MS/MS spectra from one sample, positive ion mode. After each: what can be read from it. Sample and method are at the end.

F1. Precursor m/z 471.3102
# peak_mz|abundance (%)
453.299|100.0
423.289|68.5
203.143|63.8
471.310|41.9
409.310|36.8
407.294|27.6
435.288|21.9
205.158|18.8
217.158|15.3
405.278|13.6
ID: Ion formula C29H43O5+; adduct and structure open. Confidence 1.00. Elutes at 442 s.

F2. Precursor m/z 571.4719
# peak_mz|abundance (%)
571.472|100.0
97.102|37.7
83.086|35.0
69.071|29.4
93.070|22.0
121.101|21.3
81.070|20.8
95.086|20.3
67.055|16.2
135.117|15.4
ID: Ion formula C37H63O4+; adduct and structure open. Class: Glycerolipids. Confidence 0.99. Elutes at 429 s.

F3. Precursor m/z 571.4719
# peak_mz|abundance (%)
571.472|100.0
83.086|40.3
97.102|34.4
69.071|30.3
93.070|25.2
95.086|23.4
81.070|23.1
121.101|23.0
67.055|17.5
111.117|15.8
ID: Ion formula C37H63O4+; adduct and structure open. Class: Glycerolipids. Confidence 0.99. Elutes at 424 s.

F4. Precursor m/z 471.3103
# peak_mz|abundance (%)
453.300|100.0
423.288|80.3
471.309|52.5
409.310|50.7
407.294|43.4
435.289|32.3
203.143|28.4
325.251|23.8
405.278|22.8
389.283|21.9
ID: Ion formula C29H43O5+; adduct and structure open. Confidence 1.00. Elutes at 437 s.

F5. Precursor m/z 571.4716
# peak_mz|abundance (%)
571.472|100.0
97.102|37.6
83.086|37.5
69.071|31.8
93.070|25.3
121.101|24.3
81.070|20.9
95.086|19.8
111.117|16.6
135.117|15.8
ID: Ion formula C35H64NaO4+; adduct and structure open. Another ion of the same compound would help confirm this. Confidence 0.96. Elutes at 444 s.

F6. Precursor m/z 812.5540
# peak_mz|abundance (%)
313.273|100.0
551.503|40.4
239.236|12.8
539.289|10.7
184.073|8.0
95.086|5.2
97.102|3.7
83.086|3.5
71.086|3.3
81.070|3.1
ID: Main product ions: 551.503 C35H67O4+, 313.273 C19H37O3+. [M+NH4]+ of SQDG 16:0_16:0, C41H78O12S (rule-based lipid annotation). Elutes at 428 s.

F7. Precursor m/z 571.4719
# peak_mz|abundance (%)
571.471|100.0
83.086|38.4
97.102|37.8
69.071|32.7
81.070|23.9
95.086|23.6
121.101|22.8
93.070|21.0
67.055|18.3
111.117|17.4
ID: Ion formula C37H63O4+; adduct and structure open. Class: Glycerolipids. Confidence 0.99. Elutes at 422 s.

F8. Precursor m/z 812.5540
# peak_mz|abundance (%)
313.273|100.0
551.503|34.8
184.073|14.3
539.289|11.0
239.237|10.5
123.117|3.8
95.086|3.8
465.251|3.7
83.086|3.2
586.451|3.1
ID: Level 3: SQDG 16:0_16:0 | C41H78O12S | [M+NH4]+. Branching and the place of the chain on the backbone are not determined. Elutes at 438 s.

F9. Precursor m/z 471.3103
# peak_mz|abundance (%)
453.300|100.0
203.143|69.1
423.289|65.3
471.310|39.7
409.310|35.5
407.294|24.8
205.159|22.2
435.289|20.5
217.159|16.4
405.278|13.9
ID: Assigned ions: 453.300 C29H41O4+, 423.289 C28H39O3+, 409.310 C28H41O2+, 407.294 C28H39O2+, 205.159 C14H21O+, 203.143 C14H19O+. Ion formula C29H43O5+; adduct and structure open. Confidence 1.00. Elutes at 441 s.

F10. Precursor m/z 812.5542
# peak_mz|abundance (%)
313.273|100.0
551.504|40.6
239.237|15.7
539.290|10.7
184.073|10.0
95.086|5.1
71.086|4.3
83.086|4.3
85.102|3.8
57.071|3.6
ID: Fragments: 551.504 C35H67O4+, 313.273 C19H37O3+. sulfoquinovosyldiacylglycerol; SQDG 16:0_16:0; C41H78O12S; [M+NH4]+. Elutes at 431 s.

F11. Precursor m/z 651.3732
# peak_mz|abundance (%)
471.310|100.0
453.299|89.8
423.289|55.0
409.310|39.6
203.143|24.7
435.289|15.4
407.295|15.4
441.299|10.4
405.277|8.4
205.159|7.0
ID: Likely formula C35H54O11 ([M+H]+, ion C35H55O11+). Confidence 0.93. Elutes at 441 s.

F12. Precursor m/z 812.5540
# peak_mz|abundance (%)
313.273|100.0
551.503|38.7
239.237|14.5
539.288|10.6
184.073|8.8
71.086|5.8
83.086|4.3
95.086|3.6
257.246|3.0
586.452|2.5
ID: Fragment formulas: 551.503 C35H67O4+, 313.273 C19H37O3+, 239.237 C16H31O+. SQDG 16:0_16:0, C41H78O12S, [M+NH4]+; sulfoquinovosyldiacylglycerol by its class-specific fragments. Elutes at 434 s.

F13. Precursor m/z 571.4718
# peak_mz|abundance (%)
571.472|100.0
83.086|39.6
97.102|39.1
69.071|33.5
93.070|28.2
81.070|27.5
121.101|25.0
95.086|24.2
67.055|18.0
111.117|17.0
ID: Ion formula C37H63O4+; adduct and structure open. Class: Glycerolipids. Confidence 0.99. Elutes at 433 s.

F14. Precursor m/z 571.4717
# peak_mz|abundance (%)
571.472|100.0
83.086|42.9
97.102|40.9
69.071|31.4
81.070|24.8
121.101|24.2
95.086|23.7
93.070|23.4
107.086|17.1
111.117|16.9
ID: Ion formula C35H64NaO4+; adduct and structure open. Another ion of the same compound would help confirm this. Confidence 0.95. Elutes at 446 s.

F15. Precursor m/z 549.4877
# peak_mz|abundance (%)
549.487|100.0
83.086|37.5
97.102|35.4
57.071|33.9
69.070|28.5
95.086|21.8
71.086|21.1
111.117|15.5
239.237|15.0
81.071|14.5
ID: Fragment formulas: 97.102 C7H13+, 83.086 C6H11+, 57.071 C4H9+. Ion formula C35H65O4+; adduct and structure open. Confidence 0.97. Elutes at 429 s.

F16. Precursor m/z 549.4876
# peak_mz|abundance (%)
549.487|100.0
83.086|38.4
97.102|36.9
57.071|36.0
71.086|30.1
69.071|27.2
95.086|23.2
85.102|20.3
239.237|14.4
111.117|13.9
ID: Ion formula C35H65O4+; adduct and structure open. Confidence 0.99. Elutes at 445 s.

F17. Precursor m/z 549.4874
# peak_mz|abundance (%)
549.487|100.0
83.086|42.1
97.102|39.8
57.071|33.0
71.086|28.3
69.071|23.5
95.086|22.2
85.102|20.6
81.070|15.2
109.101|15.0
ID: Ion formula C35H65O4+; adduct and structure open. Confidence 0.99. Elutes at 440 s.

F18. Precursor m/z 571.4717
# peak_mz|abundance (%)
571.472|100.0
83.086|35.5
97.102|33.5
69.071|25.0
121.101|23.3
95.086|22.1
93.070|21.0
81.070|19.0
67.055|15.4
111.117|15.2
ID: Peaks explained: 97.102 C7H13+, 83.086 C6H11+. Ion formula C37H63O4+; adduct and structure open. Class: Glycerolipids. Confidence 0.99. Elutes at 432 s.

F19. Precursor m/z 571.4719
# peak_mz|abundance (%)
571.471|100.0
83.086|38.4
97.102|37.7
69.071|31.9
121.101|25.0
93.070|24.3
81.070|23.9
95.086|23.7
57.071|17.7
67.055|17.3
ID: Fragments: 97.102 C7H13+, 83.086 C6H11+, 69.071 C5H9+. Ion formula C37H63O4+; adduct and structure open. Class: Glycerolipids. Confidence 0.99. Elutes at 430 s.

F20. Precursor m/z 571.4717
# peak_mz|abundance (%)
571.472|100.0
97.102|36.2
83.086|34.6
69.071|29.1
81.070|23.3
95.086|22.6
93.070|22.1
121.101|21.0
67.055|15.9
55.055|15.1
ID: Ion formula C37H63O4+; adduct and structure open. Class: Glycerolipids. Confidence 0.99. Elutes at 434 s.

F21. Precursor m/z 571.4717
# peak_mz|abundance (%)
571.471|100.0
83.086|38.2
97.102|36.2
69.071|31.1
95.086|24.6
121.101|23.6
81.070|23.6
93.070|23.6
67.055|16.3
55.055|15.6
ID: Ion formula C35H64NaO4+; adduct and structure open. Another ion of the same compound would help confirm this. Confidence 0.95. Elutes at 439 s.

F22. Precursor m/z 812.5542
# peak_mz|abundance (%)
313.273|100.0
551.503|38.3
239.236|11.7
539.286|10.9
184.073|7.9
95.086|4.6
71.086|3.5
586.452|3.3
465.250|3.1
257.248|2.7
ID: [M+NH4]+ of SQDG 16:0_16:0, C41H78O12S (rule-based lipid annotation). Elutes at 427 s.

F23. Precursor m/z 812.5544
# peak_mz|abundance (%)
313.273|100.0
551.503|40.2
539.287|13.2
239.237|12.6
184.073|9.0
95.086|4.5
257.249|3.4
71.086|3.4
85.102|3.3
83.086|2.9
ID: Main product ions: 551.503 C35H67O4+, 539.287 C25H47O10S+, 313.273 C19H37O3+. Head-group and chain ions give sulfoquinovosyldiacylglycerol: SQDG 16:0_16:0, C41H78O12S, [M+NH4]+. Elutes at 425 s.

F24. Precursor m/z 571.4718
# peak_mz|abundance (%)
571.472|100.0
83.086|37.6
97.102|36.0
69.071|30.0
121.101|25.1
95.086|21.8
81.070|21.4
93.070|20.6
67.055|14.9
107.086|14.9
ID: Ion formula C35H64NaO4+; adduct and structure open. Another ion of the same compound would help confirm this. Confidence 0.95. Elutes at 447 s.

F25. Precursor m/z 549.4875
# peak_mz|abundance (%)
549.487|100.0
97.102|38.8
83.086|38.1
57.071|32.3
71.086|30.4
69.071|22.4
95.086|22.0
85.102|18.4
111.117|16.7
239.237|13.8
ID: Main product ions: 97.102 C7H13+, 83.086 C6H11+, 57.071 C4H9+. Ion formula C35H65O4+; adduct and structure open. Confidence 0.99. Elutes at 447 s.

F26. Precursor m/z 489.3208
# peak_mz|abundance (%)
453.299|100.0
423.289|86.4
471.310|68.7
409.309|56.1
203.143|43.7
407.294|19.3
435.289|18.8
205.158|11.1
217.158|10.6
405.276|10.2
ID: Assigned ions: 453.299 C29H41O4+, 423.289 C28H39O3+. Ion formula C29H45O6+; adduct and structure open. Confidence 0.97. Elutes at 442 s.

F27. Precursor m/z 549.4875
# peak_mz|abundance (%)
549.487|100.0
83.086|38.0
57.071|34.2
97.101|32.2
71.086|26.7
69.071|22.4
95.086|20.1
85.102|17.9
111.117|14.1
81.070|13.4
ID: Ion formula C35H65O4+; adduct and structure open. Confidence 0.99. Elutes at 444 s.

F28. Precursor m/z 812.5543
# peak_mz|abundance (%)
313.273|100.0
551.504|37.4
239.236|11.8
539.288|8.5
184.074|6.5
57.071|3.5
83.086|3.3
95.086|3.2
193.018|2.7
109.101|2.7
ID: Main product ions: 551.504 C35H67O4+, 313.273 C19H37O3+, 239.236 C16H31O+. sulfoquinovosyldiacylglycerol; SQDG 16:0_16:0; C41H78O12S; [M+NH4]+. Elutes at 423 s.

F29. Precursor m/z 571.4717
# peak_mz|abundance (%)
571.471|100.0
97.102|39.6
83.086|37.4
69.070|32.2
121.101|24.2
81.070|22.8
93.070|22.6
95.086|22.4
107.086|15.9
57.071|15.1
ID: Ion formula C35H64NaO4+; adduct and structure open. Another ion of the same compound would help confirm this. Confidence 0.90. Elutes at 442 s.

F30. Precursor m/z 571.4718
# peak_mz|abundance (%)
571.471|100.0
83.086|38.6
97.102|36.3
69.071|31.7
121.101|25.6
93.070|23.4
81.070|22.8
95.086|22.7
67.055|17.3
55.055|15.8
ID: Ion formula C35H64NaO4+; adduct and structure open. Another ion of the same compound would help confirm this. Confidence 0.97. Elutes at 441 s.

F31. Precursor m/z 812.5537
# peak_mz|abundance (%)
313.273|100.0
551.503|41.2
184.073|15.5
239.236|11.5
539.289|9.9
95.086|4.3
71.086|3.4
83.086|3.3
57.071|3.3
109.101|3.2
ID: SQDG 16:0_16:0, C41H78O12S, [M+NH4]+; sulfoquinovosyldiacylglycerol by its class-specific fragments. Elutes at 440 s.

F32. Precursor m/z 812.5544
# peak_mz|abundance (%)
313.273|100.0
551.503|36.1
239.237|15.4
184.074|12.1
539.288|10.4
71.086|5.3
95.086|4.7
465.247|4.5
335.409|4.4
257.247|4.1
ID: Fragment formulas: 551.503 C35H67O4+, 539.288 C25H47O10S+, 313.273 C19H37O3+, 239.237 C16H31O+, 95.086 C7H11+, 71.086 C5H11+. Fragments are those of a sulfoquinovosyldiacylglycerol. Mass fits SQDG 16:0_16:0, C41H78O12S, as [M+NH4]+. Elutes at 433 s.

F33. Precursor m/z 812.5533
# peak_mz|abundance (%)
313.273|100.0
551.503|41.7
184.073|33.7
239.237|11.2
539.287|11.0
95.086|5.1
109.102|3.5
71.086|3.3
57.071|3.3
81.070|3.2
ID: Fragments are those of a sulfoquinovosyldiacylglycerol. Mass fits SQDG 16:0_16:0, C41H78O12S, as [M+NH4]+. Elutes at 445 s.

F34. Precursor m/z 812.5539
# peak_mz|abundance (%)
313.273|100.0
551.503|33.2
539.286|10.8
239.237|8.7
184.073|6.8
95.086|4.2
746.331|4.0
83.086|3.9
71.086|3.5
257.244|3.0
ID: Fragment formulas: 551.503 C35H67O4+, 313.273 C19H37O3+. Fragments are those of a sulfoquinovosyldiacylglycerol. Mass fits SQDG 16:0_16:0, C41H78O12S, as [M+NH4]+. Branching and the place of the chain on the backbone are not determined. Elutes at 426 s.

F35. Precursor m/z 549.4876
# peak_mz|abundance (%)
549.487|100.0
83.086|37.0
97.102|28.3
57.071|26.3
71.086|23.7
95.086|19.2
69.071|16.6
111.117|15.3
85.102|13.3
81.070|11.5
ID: Ion formula C35H65O4+; adduct and structure open. Confidence 0.97. Elutes at 422 s.

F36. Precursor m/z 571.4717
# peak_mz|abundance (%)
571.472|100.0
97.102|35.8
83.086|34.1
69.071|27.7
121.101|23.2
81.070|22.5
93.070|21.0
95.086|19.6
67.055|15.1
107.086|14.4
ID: Ion formula C35H64NaO4+; adduct and structure open. Another ion of the same compound would help confirm this. Confidence 0.96. Elutes at 443 s.

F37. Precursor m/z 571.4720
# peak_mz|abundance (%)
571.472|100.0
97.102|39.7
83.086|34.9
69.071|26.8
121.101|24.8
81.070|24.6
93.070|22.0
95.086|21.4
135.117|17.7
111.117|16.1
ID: Ion formula C37H63O4+; adduct and structure open. Confidence 0.99. Elutes at 427 s.

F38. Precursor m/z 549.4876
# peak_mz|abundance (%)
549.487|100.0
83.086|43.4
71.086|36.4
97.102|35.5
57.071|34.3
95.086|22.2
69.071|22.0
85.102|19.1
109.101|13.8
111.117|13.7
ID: Ion formula C35H65O4+; adduct and structure open. Confidence 0.97. Elutes at 433 s.

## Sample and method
Species: Platycodon grandiflorus
Instrument: Orbitrap Fusion
Run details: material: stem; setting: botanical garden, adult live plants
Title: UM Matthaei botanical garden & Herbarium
